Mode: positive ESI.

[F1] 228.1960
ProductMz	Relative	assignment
81.070	41	C6H9+
83.086	36	C6H11+
93.070	12	C7H9+
95.086	100	C7H11+
97.065	9	C6H9O+
97.101	26	C7H13+
109.101	66	C8H13+
111.080	11	C7H11O+
119.086	19	C9H11+
123.117	9	C9H15+
133.101	22	C10H13+
137.096	9
147.117	12	C11H15+
151.148	11	C11H19+
175.148	70	C13H19+
193.159	30	C13H21O+
211.169	10	C13H23O2+
228.196	14	C13H26NO2+ precursor
Assignment: Ion formula C13H26NO2+; adduct and structure open. (p = 1.00). RT 9.5 min.

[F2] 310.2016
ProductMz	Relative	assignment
107.086	58	C8H11+
119.086	44	C9H11+
133.101	36	C10H13+
135.081	21	C9H11O+
159.117	12	C12H15+
167.107	77	C10H15O2+
173.133	30	C13H17+
177.128	16	C12H17O+
201.127	17	C14H17O+
215.143	33	C15H19O+
219.138	19	C14H19O2+
233.154	58	C15H21O2+
243.138	32	C16H19O2+
247.170	16	C16H23O2+
261.149	100	C16H21O3+
275.165	26	C17H23O3+
275.201	25
293.175	24	C17H25O4+
Assignment: Ion formula C17H28NO4+; adduct and structure open. (p = 1.00). RT 9.5 min.

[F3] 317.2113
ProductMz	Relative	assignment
81.070	60	C6H9+
83.086	40	C6H11+
95.086	57	C7H11+
96.089	24
97.101	34	C7H13+
106.086	24
107.085	22	C8H11+
109.101	38	C8H13+
119.086	25	C9H11+
133.101	27	C10H13+
201.164	22	C15H21+
229.159	100	C16H21O+
246.230	40
264.241	38
299.165	23
299.201	23	C20H27O2+
300.262	25
317.212	86	C20H29O3+ precursor
Assignment: Ion formula C20H29O3+; adduct and structure open. (p = 1.00). RT 9.6 min.

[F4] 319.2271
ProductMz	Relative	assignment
81.070	32	C6H9+
107.086	34	C8H11+
113.060	71	C6H9O2+
114.063	36
121.101	35	C9H13+
123.117	34	C9H15+
149.096	40	C10H13O+
150.100	30
151.112	100	C10H15O+
178.095	35
195.102	30	C11H15O3+
210.121	41
238.116	32
270.142	47
287.128	32
301.180	43
301.217	52	C20H29O2+
319.227	56	C20H31O3+ precursor
Assignment: Ion formula C20H31O3+; adduct and structure open. (p = 1.00). RT 9.6 min.

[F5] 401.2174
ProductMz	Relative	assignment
81.070	5	C6H9+
83.049	12	C5H7O+
93.070	4	C7H9+
95.086	5	C7H11+
101.060	41	C5H9O2+
107.086	5	C8H11+
109.101	4	C8H13+
111.044	69	C6H7O2+
115.087	7
119.086	5	C9H11+
121.101	4	C9H13+
129.055	84	C6H9O3+
133.101	5	C10H13+
147.065	52	C6H11O4+
183.102	36	C10H15O3+
201.112	100	C10H17O4+
255.159	7	C14H23O4+
320.158	5
Assignment: Ion formula C20H33O8+; adduct and structure open. Class: Carboxylic acids and derivatives. (p = 1.00). RT 9.6 min.

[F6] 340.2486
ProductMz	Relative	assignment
93.070	9	C7H9+
95.086	100	C7H11+
107.086	9	C8H11+
109.101	8	C8H13+
113.096	13	C7H13O+
119.086	6	C9H11+
121.101	15	C9H13+
133.101	7	C10H13+
135.081	10	C9H11O+
135.117	9	C10H15+
161.096	9	C11H13O+
181.122	15	C11H17O2+
209.117	16	C12H17O3+
229.159	14	C16H21O+
269.190	6	C19H25O+
287.201	37	C19H27O2+
305.211	91	C19H29O3+
323.186	6
Assignment: Ion formula C19H34NO4+; adduct and structure open. (p = 1.00). RT 9.5 min.

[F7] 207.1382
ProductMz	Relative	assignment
85.065	51	C5H9O+
91.054	6	C7H7+
93.070	10	C7H9+
95.049	19	C6H7O+
105.070	10	C8H9+
107.086	57	C8H11+
109.065	6	C7H9O+
111.081	8	C7H11O+
119.086	12	C9H11+
121.101	13	C9H13+
131.086	12	C10H11+
133.101	6	C10H13+
147.117	23	C11H15+
149.096	100	C10H13O+
149.132	6	C11H17+
161.133	7	C12H17+
189.128	13	C13H17O+
207.138	24	C13H19O2+ precursor
Assignment: Ion formula C13H19O2+; adduct and structure open. (p = 1.00). RT 9.5 min.

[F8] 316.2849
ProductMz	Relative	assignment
81.070	99	C6H9+
83.086	75	C6H11+
95.086	100	C7H11+
97.101	74	C7H13+
106.086	32
109.101	64	C8H13+
111.117	34	C8H15+
121.101	26	C9H13+
123.117	43	C9H15+
133.101	35	C10H13+
141.127	29	C9H17O+
147.117	31	C11H15+
155.143	30	C10H19O+
161.133	25	C12H17+
245.227	60	C18H29+
263.237	53	C18H31O+
298.275	27	C18H36NO2+
299.258	34	C18H35O3+
Assignment: Ion formula C18H38NO3+; adduct and structure open. (p = 1.00). RT 9.6 min.

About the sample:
Source given for the study: environmental samples
Acquired on: Q Exactive
Study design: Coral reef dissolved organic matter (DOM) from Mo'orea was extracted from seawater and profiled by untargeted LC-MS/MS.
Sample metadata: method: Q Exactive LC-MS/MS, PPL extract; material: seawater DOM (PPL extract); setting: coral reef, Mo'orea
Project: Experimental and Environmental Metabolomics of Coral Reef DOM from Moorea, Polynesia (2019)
